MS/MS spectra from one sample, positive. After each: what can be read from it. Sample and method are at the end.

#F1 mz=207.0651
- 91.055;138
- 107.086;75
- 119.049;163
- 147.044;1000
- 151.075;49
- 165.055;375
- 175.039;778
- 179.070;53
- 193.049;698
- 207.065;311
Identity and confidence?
Ion formula C11H11O4+; adduct and structure open. Retention time: 3.2 min.
Annotated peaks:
91.055 = C7H7+
107.086 = C8H11+ (C3O4 lost)
119.049 = C8H7O+ (C3H4O3 lost)
147.044 = C9H7O2+ (C2H4O2 lost)
151.075 = C9H11O2+ (C2O2 lost)
165.055 = C9H9O3+ (C2H2O lost)
175.039 = C10H7O3+ (CH4O lost)
179.070 = C10H11O3+ (CO lost)
193.049 = C10H9O4+ (CH2 lost)
207.065 = C11H11O4+ precursor

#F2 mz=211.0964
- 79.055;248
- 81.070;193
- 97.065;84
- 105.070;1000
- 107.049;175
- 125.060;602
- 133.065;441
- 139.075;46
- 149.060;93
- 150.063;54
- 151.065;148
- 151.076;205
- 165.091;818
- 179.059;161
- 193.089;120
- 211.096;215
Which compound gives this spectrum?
Level 3: related to the [M+H]+ ion of 1-acetyl-2,4-dimethoxybenzene, COc1ccc(C(C)=O)c(OC)c1, with +CH2O (+30.0106 Da). So [M+H]+ of C11H14O4. Treat the relationship as a lead only. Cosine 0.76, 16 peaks. Retention time: 3.3 min.
Annotated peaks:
79.055 = C6H7+
105.070 = C8H9+
107.049 = C7H7O+
125.060 = C7H9O2+ (C4H6O2 lost)
133.065 = C9H9O+ (C2H6O3 lost)
139.075 = C8H11O2+ (C3H4O2 lost)
149.060 = C9H9O2+ (C2H6O2 lost)
151.076 = C9H11O2+ (C2H4O2 lost)
165.091 = C10H13O2+ (CH2O2 lost)
211.096 = C11H15O4+ precursor

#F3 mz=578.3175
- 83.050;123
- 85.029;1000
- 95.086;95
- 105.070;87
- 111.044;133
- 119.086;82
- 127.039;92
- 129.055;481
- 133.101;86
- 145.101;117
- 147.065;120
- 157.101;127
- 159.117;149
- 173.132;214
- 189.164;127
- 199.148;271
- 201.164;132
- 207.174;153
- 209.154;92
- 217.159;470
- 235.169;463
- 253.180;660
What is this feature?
Likely formula C27H44O12 ([M+NH4]+, ion C27H48NO12+). Retention time: 3.2 min.
Annotated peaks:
83.050 = C5H7O+
85.029 = C4H5O2+
95.086 = C7H11+
105.070 = C8H9+
111.044 = C6H7O2+
119.086 = C9H11+
127.039 = C6H7O3+
129.055 = C6H9O3+
133.101 = C10H13+
145.101 = C11H13+
147.065 = C6H11O4+
157.101 = C12H13+
159.117 = C12H15+
173.132 = C13H17+
189.164 = C14H21+
199.148 = C15H19+
201.164 = C15H21+
207.174 = C14H23O+
209.154 = C13H21O2+
217.159 = C15H21O+
235.169 = C15H23O2+
253.180 = C15H25O3+

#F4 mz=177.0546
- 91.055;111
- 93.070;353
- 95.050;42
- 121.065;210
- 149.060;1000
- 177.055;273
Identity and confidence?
Ion formula C10H9O3+; adduct and structure open. Likely class: Benzofurans. Retention time: 3.3 min.
Annotated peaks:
91.055 = C7H7+ (C3H2O3 lost)
93.070 = C7H9+ (C3O3 lost)
95.050 = C6H7O+ (C4H2O2 lost)
121.065 = C8H9O+ (C2O2 lost)
149.060 = C9H9O2+ (CO lost)
177.055 = C10H9O3+ precursor

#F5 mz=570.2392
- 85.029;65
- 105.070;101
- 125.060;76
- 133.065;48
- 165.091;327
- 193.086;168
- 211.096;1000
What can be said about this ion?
Likely formula C23H36O15 ([M+NH4]+, ion C23H40NO15+). Likely class: Prenol lipids. Retention time: 3.1 min.
Annotated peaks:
85.029 = C4H5O2+
105.070 = C8H9+
125.060 = C7H9O2+
133.065 = C9H9O+
165.091 = C10H13O2+
193.086 = C11H13O3+
211.096 = C11H15O4+

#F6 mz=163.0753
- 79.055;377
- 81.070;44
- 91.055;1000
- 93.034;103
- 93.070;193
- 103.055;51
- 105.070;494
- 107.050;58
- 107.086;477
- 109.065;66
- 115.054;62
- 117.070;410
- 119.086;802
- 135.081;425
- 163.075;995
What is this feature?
Ion formula C10H11O2+; adduct and structure open. Retention time: 3.0 min.
Annotated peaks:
79.055 = C6H7+ (C4H4O2 lost)
81.070 = C6H9+ (C4H2O2 lost)
91.055 = C7H7+ (C3H4O2 lost)
93.034 = C6H5O+ (C4H6O lost)
93.070 = C7H9+ (C3H2O2 lost)
103.055 = C8H7+ (C2H4O2 lost)
105.070 = C8H9+ (C2H2O2 lost)
107.050 = C7H7O+ (C3H4O lost)
107.086 = C8H11+ (C2O2 lost)
109.065 = C7H9O+ (C3H2O lost)
115.054 = C9H7+ (CH4O2 lost)
117.070 = C9H9+ (CH2O2 lost)
119.086 = C9H11+ (CO2 lost)
135.081 = C9H11O+ (CO lost)
163.075 = C10H11O2+ precursor

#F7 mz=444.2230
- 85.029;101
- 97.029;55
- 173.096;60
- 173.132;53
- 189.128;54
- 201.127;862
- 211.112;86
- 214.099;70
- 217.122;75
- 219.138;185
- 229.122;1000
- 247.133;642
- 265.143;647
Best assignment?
Likely formula C21H30O9 ([M+NH4]+, ion C21H34NO9+). Retention time: 3.0 min.
Annotated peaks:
85.029 = C4H5O2+
97.029 = C5H5O2+
173.096 = C12H13O+
173.132 = C13H17+
189.128 = C13H17O+
201.127 = C14H17O+
211.112 = C15H15O+
217.122 = C14H17O2+
219.138 = C14H19O2+
229.122 = C15H17O2+
247.133 = C15H19O3+
265.143 = C15H21O4+

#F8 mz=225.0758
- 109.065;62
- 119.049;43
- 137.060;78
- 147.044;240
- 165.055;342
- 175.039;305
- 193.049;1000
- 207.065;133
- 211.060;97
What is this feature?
Likely formula C11H12O5 ([M+H]+, ion C11H13O5+). Retention time: 3.2 min.
Annotated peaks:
109.065 = C7H9O+
119.049 = C8H7O+
137.060 = C8H9O2+ (C3H4O3 lost)
147.044 = C9H7O2+ (C2H6O3 lost)
165.055 = C9H9O3+ (C2H4O2 lost)
175.039 = C10H7O3+ (CH6O2 lost)
193.049 = C10H9O4+ (CH4O lost)
207.065 = C11H11O4+ (H2O lost)
211.060 = C10H11O5+ (CH2 lost)
Possible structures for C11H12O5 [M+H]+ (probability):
COC1OC(=O)c2c(O)c(C)c(O)c(C)c21 (in silico): 0.07
COC(=O)C1=COC2OCC34OC3CC1C24: 0.06
COC(=O)c1c(C)cc(=O)c(O)c(O)c1C: 0.04
none of these: 0.83

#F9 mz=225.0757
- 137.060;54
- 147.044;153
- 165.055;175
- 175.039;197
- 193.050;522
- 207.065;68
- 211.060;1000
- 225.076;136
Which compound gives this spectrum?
Likely formula C11H12O5 ([M+H]+, ion C11H13O5+). Retention time: 3.1 min.
Annotated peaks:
137.060 = C8H9O2+ (C3H4O3 lost)
147.044 = C9H7O2+ (C2H6O3 lost)
165.055 = C9H9O3+ (C2H4O2 lost)
175.039 = C10H7O3+ (CH6O2 lost)
193.050 = C10H9O4+ (CH4O lost)
207.065 = C11H11O4+ (H2O lost)
211.060 = C10H11O5+ (CH2 lost)
225.076 = C11H13O5+ precursor
Possible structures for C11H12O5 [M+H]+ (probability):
Elenolide, CC=C(C=O)C1CC(=O)OC=C1C(=O)OC: 0.08
COC(=O)C1=COC2OC(=O)C3CCC1C23: 0.07
CC=C1C(=O)OC2CC1C(C(=O)OC)=CO2: 0.05
4-[3-(methoxymethyl)furan-2-yl]oxane-2,6-dione, COCc1ccoc1C1CC(=O)OC(=O)C1: 0.04
none of these: 0.76

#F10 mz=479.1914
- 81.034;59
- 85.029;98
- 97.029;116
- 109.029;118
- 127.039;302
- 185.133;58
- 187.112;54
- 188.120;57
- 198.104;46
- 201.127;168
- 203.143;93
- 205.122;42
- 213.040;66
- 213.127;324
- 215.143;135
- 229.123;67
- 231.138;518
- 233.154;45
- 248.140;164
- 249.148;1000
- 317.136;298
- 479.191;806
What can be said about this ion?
Tentative composition C24H31O10+. Retention time: 3.1 min.
Annotated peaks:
81.034 = C5H5O+
85.029 = C4H5O2+
97.029 = C5H5O2+
109.029 = C6H5O2+
127.039 = C6H7O3+
185.133 = C14H17+
187.112 = C13H15O+
201.127 = C14H17O+
203.143 = C14H19O+
205.122 = C13H17O2+
213.040 = C9H9O6+
213.127 = C15H17O+
215.143 = C15H19O+
229.123 = C15H17O2+
231.138 = C15H19O2+
233.154 = C15H21O2+
248.140 = C15H20O3+•
249.148 = C15H21O3+
479.191 = C24H31O10+ precursor

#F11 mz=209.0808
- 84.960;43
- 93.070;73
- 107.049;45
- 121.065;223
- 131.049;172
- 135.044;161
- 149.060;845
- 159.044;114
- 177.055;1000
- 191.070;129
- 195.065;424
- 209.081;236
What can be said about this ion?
Ion formula C11H13O4+; adduct and structure open. Retention time: 3.0 min.
Annotated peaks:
93.070 = C7H9+
107.049 = C7H7O+
121.065 = C8H9O+ (C3H4O3 lost)
131.049 = C9H7O+ (C2H6O3 lost)
135.044 = C8H7O2+ (C3H6O2 lost)
149.060 = C9H9O2+ (C2H4O2 lost)
159.044 = C10H7O2+ (CH6O2 lost)
177.055 = C10H9O3+ (CH4O lost)
191.070 = C11H11O3+ (H2O lost)
195.065 = C10H11O4+ (CH2 lost)
209.081 = C11H13O4+ precursor

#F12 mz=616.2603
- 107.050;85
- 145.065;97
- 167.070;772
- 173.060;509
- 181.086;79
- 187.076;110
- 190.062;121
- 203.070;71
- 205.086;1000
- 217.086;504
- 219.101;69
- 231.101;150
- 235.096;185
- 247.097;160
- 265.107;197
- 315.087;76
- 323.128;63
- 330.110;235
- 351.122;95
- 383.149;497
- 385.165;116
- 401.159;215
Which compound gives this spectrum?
Likely formula C28H38O14 ([M+NH4]+, ion C28H42NO14+). Retention time: 3.1 min.
Annotated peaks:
107.050 = C7H7O+
145.065 = C10H9O+
167.070 = C9H11O3+
173.060 = C11H9O2+
181.086 = C10H13O3+
187.076 = C12H11O2+
190.062 = C11H10O3+•
203.070 = C12H11O3+
205.086 = C12H13O3+
217.086 = C13H13O3+
219.101 = C13H15O3+
231.101 = C14H15O3+
235.096 = C13H15O4+
247.097 = C14H15O4+
265.107 = C14H17O5+
315.087 = C17H15O6+
323.128 = C20H19O4+
330.110 = C18H18O6+•

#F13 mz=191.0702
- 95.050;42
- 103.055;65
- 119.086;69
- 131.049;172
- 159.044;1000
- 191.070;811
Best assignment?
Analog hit: IsoFerulic acid | COc1ccc(C=CC(=O)O)cc1O | [M+H-H2O]+ | delta +14.0157 | +CH2. That gives C11H11O3+. The link is tentative. Retention time: 3.0 min.
Annotated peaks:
103.055 = C8H7+ (C3H4O3 lost)
119.086 = C9H11+ (C2O3 lost)
131.049 = C9H7O+ (C2H4O2 lost)
159.044 = C10H7O2+ (CH4O lost)
191.070 = C11H11O3+ precursor

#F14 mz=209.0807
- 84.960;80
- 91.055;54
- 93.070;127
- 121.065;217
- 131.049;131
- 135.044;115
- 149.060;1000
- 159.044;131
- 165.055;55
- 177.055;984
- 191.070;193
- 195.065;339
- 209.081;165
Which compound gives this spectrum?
Ion formula C11H13O4+; adduct and structure open. Retention time: 3.1 min.
Annotated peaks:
91.055 = C7H7+
93.070 = C7H9+
121.065 = C8H9O+ (C3H4O3 lost)
131.049 = C9H7O+ (C2H6O3 lost)
135.044 = C8H7O2+ (C3H6O2 lost)
149.060 = C9H9O2+ (C2H4O2 lost)
159.044 = C10H7O2+ (CH6O2 lost)
165.055 = C9H9O3+ (C2H4O lost)
177.055 = C10H9O3+ (CH4O lost)
191.070 = C11H11O3+ (H2O lost)
195.065 = C10H11O4+ (CH2 lost)
209.081 = C11H13O4+ precursor

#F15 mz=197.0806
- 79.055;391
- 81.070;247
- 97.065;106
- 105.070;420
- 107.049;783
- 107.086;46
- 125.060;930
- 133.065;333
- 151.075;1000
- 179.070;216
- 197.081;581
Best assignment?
Likely formula C10H12O4 ([M+H]+, ion C10H13O4+). Retention time: 3.2 min.
Annotated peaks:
79.055 = C6H7+
81.070 = C6H9+
97.065 = C6H9O+
105.070 = C8H9+ (C2H4O4 lost)
107.049 = C7H7O+ (C3H6O3 lost)
107.086 = C8H11+ (C2H2O4 lost)
125.060 = C7H9O2+ (C3H4O2 lost)
133.065 = C9H9O+ (CH2O2 + H2O lost)
151.075 = C9H11O2+ (CH2O2 lost)
179.070 = C10H11O3+ (H2O lost)
197.081 = C10H13O4+ precursor

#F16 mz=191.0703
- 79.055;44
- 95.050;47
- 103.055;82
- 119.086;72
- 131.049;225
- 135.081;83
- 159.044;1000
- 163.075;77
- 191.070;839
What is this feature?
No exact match. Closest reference: Sinapyl alcohol, COc1cc(C=CCO)cc(OC)c1O ([M+H-H2O]+ 193.0859), shifted by -2.0157 (-H2). Ion formula C11H11O3+. The formula is firmer than the structure. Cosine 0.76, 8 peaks. Retention time: 2.9 min.
Annotated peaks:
79.055 = C6H7+
95.050 = C6H7O+ (C5H4O2 lost)
103.055 = C8H7+ (C3H4O3 lost)
119.086 = C9H11+ (C2O3 lost)
131.049 = C9H7O+ (C2H4O2 lost)
135.081 = C9H11O+ (C2O2 lost)
159.044 = C10H7O2+ (CH4O lost)
163.075 = C10H11O2+ (CO lost)
191.070 = C11H11O3+ precursor

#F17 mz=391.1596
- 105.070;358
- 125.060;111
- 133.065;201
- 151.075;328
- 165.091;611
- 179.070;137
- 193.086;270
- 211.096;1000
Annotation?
Likely formula C17H26O10 ([M+H]+, ion C17H27O10+). Likely class: Prenol lipids. Retention time: 3.2 min.
Annotated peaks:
105.070 = C8H9+
125.060 = C7H9O2+
133.065 = C9H9O+
151.075 = C9H11O2+
165.091 = C10H13O2+
179.070 = C10H11O3+
193.086 = C11H13O3+
211.096 = C11H15O4+
Possible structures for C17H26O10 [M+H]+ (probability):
Mussaenoside, COC(=O)C1=COC(OC2OC(CO)C(O)C(O)C2O)C2C1CCC2(C)O: 0.17
COC(=O)C1COC(OC2OC(CO)C(O)C(O)C2O)C2C(CO)=CCC12: 0.08
COC(=O)C1COC(=O)C2C(C)CC(OC3OC(CO)C(O)C(O)C3O)C12: 0.05
COC(=O)C1=COC(OCC2OC(O)C(O)C(O)C2O)C2C1CCC2(C)O: 0.05
none of these: 0.65

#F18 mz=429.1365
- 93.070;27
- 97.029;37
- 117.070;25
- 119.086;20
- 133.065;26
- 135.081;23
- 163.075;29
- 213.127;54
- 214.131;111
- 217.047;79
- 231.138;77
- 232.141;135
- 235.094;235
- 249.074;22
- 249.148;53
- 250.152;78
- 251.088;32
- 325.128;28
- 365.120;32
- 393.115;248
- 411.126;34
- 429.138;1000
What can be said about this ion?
Likely formula C17H26O11 ([M+Na]+, ion C17H26NaO11+). Retention time: 3.1 min.
Annotated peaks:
93.070 = C7H9+
97.029 = C5H5O2+
117.070 = C9H9+
119.086 = C9H11+
133.065 = C9H9O+
135.081 = C9H11O+
163.075 = C10H11O2+
213.127 = C15H17O+
217.047 = C10H10NaO4+
231.138 = C15H19O2+
235.094 = C11H16NaO4+
249.074 = C11H14NaO5+
249.148 = C15H21O3+
325.128 = C16H21O7+
429.138 = C17H26NaO11+ precursor

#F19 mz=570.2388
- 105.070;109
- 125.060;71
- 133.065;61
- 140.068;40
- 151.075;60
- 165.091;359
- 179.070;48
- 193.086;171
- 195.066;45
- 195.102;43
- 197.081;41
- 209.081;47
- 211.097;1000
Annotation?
Likely formula C23H36O15 ([M+NH4]+, ion C23H40NO15+). Likely class: Prenol lipids. Retention time: 3.0 min.
Annotated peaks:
105.070 = C8H9+
125.060 = C7H9O2+
133.065 = C9H9O+
151.075 = C9H11O2+
165.091 = C10H13O2+
179.070 = C10H11O3+
193.086 = C11H13O3+
195.066 = C10H11O4+
195.102 = C11H15O3+
197.081 = C10H13O4+
209.081 = C11H13O4+
211.097 = C11H15O4+

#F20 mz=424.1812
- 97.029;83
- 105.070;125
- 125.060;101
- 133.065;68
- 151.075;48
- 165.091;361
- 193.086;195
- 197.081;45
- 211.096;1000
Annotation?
Tentative composition C17H30NO11+. Retention time: 3.2 min.
Annotated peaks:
97.029 = C5H5O2+
105.070 = C8H9+
125.060 = C7H9O2+
133.065 = C9H9O+
151.075 = C9H11O2+
165.091 = C10H13O2+
193.086 = C11H13O3+
197.081 = C10H13O4+
211.096 = C11H15O4+

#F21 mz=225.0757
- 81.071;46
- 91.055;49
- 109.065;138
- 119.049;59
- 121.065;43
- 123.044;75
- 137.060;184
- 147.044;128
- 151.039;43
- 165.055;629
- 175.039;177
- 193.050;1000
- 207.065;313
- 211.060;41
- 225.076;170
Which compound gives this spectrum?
Likely formula C11H12O5 ([M+H]+, ion C11H13O5+). Retention time: 3.0 min.
Annotated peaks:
81.071 = C6H9+
91.055 = C7H7+
109.065 = C7H9O+
119.049 = C8H7O+
121.065 = C8H9O+
123.044 = C7H7O2+
137.060 = C8H9O2+ (C3H4O3 lost)
147.044 = C9H7O2+ (C2H6O3 lost)
151.039 = C8H7O3+ (C3H6O2 lost)
165.055 = C9H9O3+ (C2H4O2 lost)
175.039 = C10H7O3+ (CH6O2 lost)
193.050 = C10H9O4+ (CH4O lost)
207.065 = C11H11O4+ (H2O lost)
211.060 = C10H11O5+ (CH2 lost)
225.076 = C11H13O5+ precursor
Possible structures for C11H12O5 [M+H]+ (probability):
COC1OC(=O)c2c(O)c(C)c(O)c(C)c21 (in silico): 0.07
COC(=O)C1=COC2OCC34OC3CC1C24: 0.06
COC(=O)c1c(C)cc(=O)c(O)c(O)c1C: 0.04
none of these: 0.83

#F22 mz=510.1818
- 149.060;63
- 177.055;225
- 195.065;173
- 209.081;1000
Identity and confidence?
Ion formula C20H32NO14+; adduct and structure open. Likely class: Prenol lipids. Retention time: 3.1 min.
Annotated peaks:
149.060 = C9H9O2+
177.055 = C10H9O3+
195.065 = C10H11O4+
209.081 = C11H13O4+

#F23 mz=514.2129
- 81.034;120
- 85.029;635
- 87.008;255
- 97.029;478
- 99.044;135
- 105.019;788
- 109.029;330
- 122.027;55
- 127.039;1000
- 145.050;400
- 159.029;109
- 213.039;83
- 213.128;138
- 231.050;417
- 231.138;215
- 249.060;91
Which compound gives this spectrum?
Likely formula C20H32O14 ([M+NH4]+, ion C20H36NO14+). Retention time: 3.0 min.
Annotated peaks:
81.034 = C5H5O+
85.029 = C4H5O2+
87.008 = C3H3O3+
97.029 = C5H5O2+
99.044 = C5H7O2+
105.019 = C3H5O4+
109.029 = C6H5O2+
127.039 = C6H7O3+
145.050 = C6H9O4+
159.029 = C6H7O5+
213.039 = C9H9O6+
213.128 = C15H17O+
231.050 = C9H11O7+
231.138 = C15H19O2+
249.060 = C9H13O8+

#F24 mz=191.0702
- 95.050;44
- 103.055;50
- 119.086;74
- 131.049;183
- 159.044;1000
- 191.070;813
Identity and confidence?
Level 3: related to the [M+H-H2O]+ ion of Sinapyl alcohol, COc1cc(C=CCO)cc(OC)c1O, with -H2 (-2.0157 Da). Ion formula C11H11O3+. The formula is firmer than the structure. Retention time: 3.1 min.
Annotated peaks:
95.050 = C6H7O+ (C5H4O2 lost)
103.055 = C8H7+ (C3H4O3 lost)
119.086 = C9H11+ (C2O3 lost)
131.049 = C9H7O+ (C2H4O2 lost)
159.044 = C10H7O2+ (CH4O lost)
191.070 = C11H11O3+ precursor

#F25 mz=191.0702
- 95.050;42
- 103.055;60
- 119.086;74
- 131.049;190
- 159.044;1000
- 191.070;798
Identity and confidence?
Level 3: related to the [M+H-H2O]+ ion of Sinapyl alcohol, COc1cc(C=CCO)cc(OC)c1O, with -H2 (-2.0157 Da). Ion formula C11H11O3+. The scaffold is a hypothesis. Retention time: 3.2 min.
Annotated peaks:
95.050 = C6H7O+ (C5H4O2 lost)
103.055 = C8H7+ (C3H4O3 lost)
119.086 = C9H11+ (C2O3 lost)
131.049 = C9H7O+ (C2H4O2 lost)
159.044 = C10H7O2+ (CH4O lost)
191.070 = C11H11O3+ precursor

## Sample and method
Source: Stachytarpheta cayennensis
Instrument: Q Exactive
Extract: methanol-water (4:1)
Method: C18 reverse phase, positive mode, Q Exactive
Latitude and longitude as deposited: 21.62 N, 158.02 W
Material: plant
Data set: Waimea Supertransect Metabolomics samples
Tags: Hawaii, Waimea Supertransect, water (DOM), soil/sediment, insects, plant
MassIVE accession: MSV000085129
